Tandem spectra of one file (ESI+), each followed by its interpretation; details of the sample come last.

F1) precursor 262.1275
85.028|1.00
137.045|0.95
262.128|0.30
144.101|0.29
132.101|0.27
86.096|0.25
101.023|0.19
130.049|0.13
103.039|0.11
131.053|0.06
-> CAR 4:1;O2, C11H19NO6, [M+H]+; acylcarnitine by its class-specific fragments. RT 21 s.
Peaks:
262.128 = precursor
144.101 = C7H14NO2+
137.045 = C4H9O5+
132.101 = C6H14NO2+
130.049 = C5H8NO3+
103.039 = C4H7O3+
101.023 = C4H5O3+
86.096 = C5H12N+
85.028 = C4H5O2+

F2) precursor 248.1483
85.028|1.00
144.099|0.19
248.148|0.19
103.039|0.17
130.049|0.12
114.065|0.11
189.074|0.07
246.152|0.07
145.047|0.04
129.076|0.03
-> Fragments are those of a acylcarnitine. Mass fits CAR 4:0;O, C11H21NO5, as [M+H]+. RT 21 s.
Peaks:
248.148 = precursor
189.074 = C8H13O5+ loss of C3H9N
144.099 = C7H14NO2+
130.049 = C5H8NO3+
103.039 = C4H7O3+
85.028 = C4H5O2+

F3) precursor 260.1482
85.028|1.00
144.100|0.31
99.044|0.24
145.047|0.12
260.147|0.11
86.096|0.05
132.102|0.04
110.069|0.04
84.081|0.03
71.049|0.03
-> Fragments are those of a acylcarnitine. Mass fits CAR 5:1;O, C12H21NO5, as [M+H]+. RT 25 s.
Peaks:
260.147 = precursor
145.047 = C6H9O4+
144.100 = C7H14NO2+
99.044 = C5H7O2+
86.096 = C5H12N+
85.028 = C4H5O2+

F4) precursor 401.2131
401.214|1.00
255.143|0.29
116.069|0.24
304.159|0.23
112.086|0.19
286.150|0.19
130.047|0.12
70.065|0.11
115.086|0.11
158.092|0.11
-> C16H29N6O6+; most likely C16H28N6O6 as [M+H]+. No structure assigned. Confidence 0.97. RT 26 s.
Peaks:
401.214 = precursor
304.159 = C11H22N5O5+ loss of C5H7NO
286.150 = C11H20N5O4+
255.143 = C11H19N4O3+
158.092 = C6H12N3O2+
116.069 = C5H10NO2+
115.086 = C5H11N2O+
112.086 = C5H10N3+
70.065 = C4H8N+

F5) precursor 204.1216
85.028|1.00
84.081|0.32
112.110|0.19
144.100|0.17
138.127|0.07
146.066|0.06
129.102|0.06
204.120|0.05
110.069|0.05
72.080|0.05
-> Composition C9H18NO4+; not identified further. Confidence 1.00. RT 29 s.
Peaks:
204.120 = precursor
144.100 = C7H14NO2+ loss of C2H4O2
112.110 = C7H14N+ loss of C2H4O4
85.028 = C4H5O2+
84.081 = C5H10N+
72.080 = C4H10N+

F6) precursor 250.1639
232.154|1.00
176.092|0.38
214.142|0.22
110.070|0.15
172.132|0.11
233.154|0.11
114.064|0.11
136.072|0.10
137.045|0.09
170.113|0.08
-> C11H24NO5+; most likely C11H23NO5 as [M+H]+. No structure assigned. Class: Organooxygen compounds. Confidence 0.96. RT 29 s.
Ranked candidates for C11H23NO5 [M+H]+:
3,4,5,6-tetrahydroxy-2-(pentylamino)hexanal, CCCCCNC(C=O)C(O)C(O)C(O)CO, p=0.17
CC(C)CCNC(C=O)C(O)C(O)C(O)CO (in silico), p=0.06
CC(C)CCNCC1OC(O)(CO)C(O)C1O, p=0.04
other, p=0.73
Peaks:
232.154 = C11H22NO4+ loss of H2O
214.142 = C11H20NO3+ loss of 2 H2O
176.092 = C7H14NO4+ loss of C4H10O
172.132 = C9H18NO2+ loss of C2H6O3
137.045 = C4H9O5+

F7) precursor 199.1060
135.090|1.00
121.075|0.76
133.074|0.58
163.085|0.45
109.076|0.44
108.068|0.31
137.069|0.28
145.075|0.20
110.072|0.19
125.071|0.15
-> C9H15N2O3+; most likely C9H14N2O3 as [M+H]+. No structure assigned. Class: Diazines. Confidence 0.99. RT 31 s.
Ranked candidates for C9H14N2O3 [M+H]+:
2-Methyl-3-(2',3',4'-trihydroxybutyl)pyrazine, Cc1nccnc1CC(O)C(O)CO, p=0.36
4-(6-methylpyrazin-2-yl)butane-1,2,3-triol, Cc1cncc(CC(O)C(O)CO)n1, p=0.17
other, p=0.47
Peaks:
163.085 = C9H11N2O+ loss of 2 H2O
145.075 = C9H9N2+ loss of 3 H2O
137.069 = C7H9N2O+ loss of C2H6O2
135.090 = C8H11N2+ loss of CH2O2 + H2O
133.074 = C8H9N2+ loss of CH6O3
125.071 = C6H9N2O+ loss of C3H6O2
121.075 = C7H9N2+ loss of C2H6O3
109.076 = C6H9N2+ loss of C3H6O3

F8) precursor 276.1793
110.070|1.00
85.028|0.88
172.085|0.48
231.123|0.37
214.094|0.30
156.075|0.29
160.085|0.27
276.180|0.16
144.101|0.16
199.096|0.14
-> [M+H]+ of CAR 6:0;O, C13H25NO5 (rule-based lipid annotation). RT 35 s.
Peaks:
276.180 = precursor
231.123 = C11H19O5+ loss of C2H7N
199.096 = C10H15O4+ loss of C3H11NO
144.101 = C7H14NO2+
85.028 = C4H5O2+

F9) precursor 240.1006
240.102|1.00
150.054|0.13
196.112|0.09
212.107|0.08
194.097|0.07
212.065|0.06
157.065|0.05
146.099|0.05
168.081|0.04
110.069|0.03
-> Ion formula probably C15H14NO2+. Confidence 0.66. RT 36 s.
Ranked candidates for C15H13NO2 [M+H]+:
5-(2,3-dihydro-1H-inden-5-yl)pyridine-3-carboxylic acid, O=C(O)c1cncc(-c2ccc3c(c2)CCC3)c1, p=0.10
4-(1,3-dihydroisoindol-2-yl)benzoic acid, O=C(O)c1ccc(N2Cc3ccccc3C2)cc1, p=0.04
other, p=0.86
Peaks:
240.102 = precursor
212.107 = C14H14NO+ loss of CO
196.112 = C14H14N+ loss of CO2
194.097 = C14H12N+ loss of CH2O2
168.081 = C12H10N+ loss of C3H4O2
157.065 = C11H9O+ loss of C4H5NO
150.054 = C8H8NO2+ loss of C7H6

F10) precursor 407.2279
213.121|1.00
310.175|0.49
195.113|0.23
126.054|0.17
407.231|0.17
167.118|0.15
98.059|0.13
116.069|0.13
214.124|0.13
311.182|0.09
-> C20H31N4O5+; most likely C20H30N4O5 as [M+H]+. No structure assigned. Confidence 0.99. RT 36 s.
Ranked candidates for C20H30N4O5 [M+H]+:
O=C(O)C1CCCN1C(=O)C1CCCN1C(=O)C1CCCN1C(=O)C1CCCN1 (in silico), p=0.22
O=C(OC(=O)C1CCCN1C(=O)C1CCCN1)C1CCCN1C(=O)C1CCCN1, p=0.04
other, p=0.74
Peaks:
407.231 = precursor
310.175 = C15H24N3O4+ loss of C5H7NO
213.121 = C10H17N2O3+
195.113 = C10H15N2O2+
167.118 = C9H15N2O+
126.054 = C6H8NO2+
116.069 = C5H10NO2+
98.059 = C5H8NO+

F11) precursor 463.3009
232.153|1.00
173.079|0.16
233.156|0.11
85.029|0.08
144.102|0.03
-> Composition C22H43N2O8+; not identified further. Confidence 0.97. RT 46 s.
Peaks:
232.153 = C11H22NO4+
173.079 = C8H13O4+
85.029 = C4H5O2+

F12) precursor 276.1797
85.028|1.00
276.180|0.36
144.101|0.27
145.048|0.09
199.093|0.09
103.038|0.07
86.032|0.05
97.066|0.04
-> Lipid: CAR 6:0;O (C13H25NO5, [M+H]+). RT 70 s.
Peaks:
276.180 = precursor
199.093 = C10H15O4+ loss of C3H11NO
145.048 = C6H9O4+
144.101 = C7H14NO2+
103.038 = C4H7O3+
97.066 = C6H9O+
85.028 = C4H5O2+

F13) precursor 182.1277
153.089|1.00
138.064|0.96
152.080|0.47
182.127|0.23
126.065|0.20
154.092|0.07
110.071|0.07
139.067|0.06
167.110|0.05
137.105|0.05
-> C9H16N3O+; most likely C9H15N3O as [M+H]+. No structure assigned. Confidence 0.99. RT 194 s.
Peaks:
182.127 = precursor
152.080 = C7H10N3O+ loss of C2H6
138.064 = C6H8N3O+ loss of C3H8
137.105 = C8H13N2+ loss of CH3NO
126.065 = C5H8N3O+ loss of C4H8
110.071 = C5H8N3+ loss of C4H8O

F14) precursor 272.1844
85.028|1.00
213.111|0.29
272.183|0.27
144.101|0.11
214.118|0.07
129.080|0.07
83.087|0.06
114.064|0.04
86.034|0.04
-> acylcarnitine; CAR 7:1; C14H25NO4; [M+H]+. RT 212 s.
Peaks:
272.183 = precursor
213.111 = C11H17O4+ loss of C3H9N
144.101 = C7H14NO2+
85.028 = C4H5O2+

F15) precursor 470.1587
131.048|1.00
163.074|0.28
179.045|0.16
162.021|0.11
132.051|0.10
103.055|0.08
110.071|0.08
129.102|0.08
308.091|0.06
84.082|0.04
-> C20H28N3O8S+; most likely C20H27N3O8S as [M+H]+. No structure assigned. Class: Carboxylic acids and derivatives. Confidence 0.98. RT 213 s.
Ranked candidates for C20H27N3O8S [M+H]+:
COc1cc(C=CCSCC(NC(=O)CCC(N)C(=O)O)C(=O)NCC(=O)O)ccc1O, p=0.23
COc1cc(C=CCNC(CCC(=O)NC(CS)C(=O)NCC(=O)O)C(=O)O)ccc1O (in silico), p=0.05
other, p=0.72
Peaks:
179.045 = C8H7N2O3+
163.074 = C10H11O2+
162.021 = C5H8NO3S+
131.048 = C9H7O+
129.102 = C6H13N2O+
110.071 = C5H8N3+
103.055 = C8H7+
84.082 = C5H10N+

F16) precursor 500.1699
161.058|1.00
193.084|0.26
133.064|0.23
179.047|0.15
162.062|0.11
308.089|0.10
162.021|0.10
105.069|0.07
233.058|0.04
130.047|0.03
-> C21H30N3O9S+; most likely C21H29N3O9S as [M+H]+. No structure assigned. Confidence 0.99. RT 216 s.
Ranked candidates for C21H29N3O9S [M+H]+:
S-sinapylglutathione, COc1cc(C=CCSCC(NC(=O)CCC(N)C(=O)O)C(=O)NCC(=O)O)cc(OC)c1O, p=0.43
sinapyl-glutathione, COc1cc(C=CCNC(CCC(=O)NC(CS)C(=O)NCC(=O)O)C(=O)O)cc(OC)c1O, p=0.06
other, p=0.51
Peaks:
193.084 = C11H13O3+
162.021 = C5H8NO3S+
161.058 = C10H9O2+
133.064 = C9H9O+
105.069 = C8H9+

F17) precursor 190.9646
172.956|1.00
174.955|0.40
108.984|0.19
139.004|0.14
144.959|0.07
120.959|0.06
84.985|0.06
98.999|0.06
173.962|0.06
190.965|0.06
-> C7H5Cl2O2+; most likely C7H4Cl2O2 as [M+H]+. No structure assigned. Confidence 0.99. RT 296 s.
Ranked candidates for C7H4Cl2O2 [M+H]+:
2,4-Dichlorobenzoic acid, O=C(O)c1ccc(Cl)cc1Cl, p=0.45
2,6-dichlorobenzoic acid, O=C(O)c1c(Cl)cccc1Cl, p=0.05
2,5-dichlorobenzoic acid, O=C(O)c1cc(Cl)ccc1Cl, p=0.05
other, p=0.45
Peaks:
190.965 = precursor
172.956 = C7H3Cl2O+ loss of H2O
144.959 = C6H3Cl2+ loss of CH2O2
120.959 = C4H3Cl2+ loss of C3H2O2
98.999 = C5H4Cl+ loss of C2HClO2
84.985 = C4H2Cl+

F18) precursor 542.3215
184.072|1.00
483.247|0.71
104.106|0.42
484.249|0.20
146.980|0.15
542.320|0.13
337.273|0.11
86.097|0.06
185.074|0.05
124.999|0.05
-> Composition C26H50NNaO7P+; not identified further. Class: Glycerophospholipids. Confidence 0.99. RT 409 s.
Peaks:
542.320 = precursor
483.247 = C23H41NaO7P+ loss of C3H9N
146.980 = C2H5NaO4P+
104.106 = C5H14NO+
86.097 = C5H12N+

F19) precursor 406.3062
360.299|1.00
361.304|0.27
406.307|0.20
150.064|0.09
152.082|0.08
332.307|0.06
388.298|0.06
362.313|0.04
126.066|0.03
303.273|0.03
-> C23H40N3O3+; most likely C23H39N3O3 as [M+H]+. No structure assigned. Confidence 0.92. RT 460 s.
Peaks:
406.307 = precursor
388.298 = C23H38N3O2+ loss of H2O
360.299 = C22H38N3O+ loss of CH2O2
332.307 = C21H38N3+ loss of C2H2O3
152.082 = C7H10N3O+
150.064 = C7H8N3O+

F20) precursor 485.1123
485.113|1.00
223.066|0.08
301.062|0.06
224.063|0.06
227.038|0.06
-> Composition C23H21F3N2NaO3S+; not identified further. Another ion of the same compound would help confirm this. Confidence 0.90. RT 497 s.

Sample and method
Source given for the study: food metagenome
Mass spectrometer: maXis
Material: food
Extract: ethanol-water
Method: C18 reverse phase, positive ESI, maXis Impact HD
Study: GFOP - Food - Plate1-26;28
MassIVE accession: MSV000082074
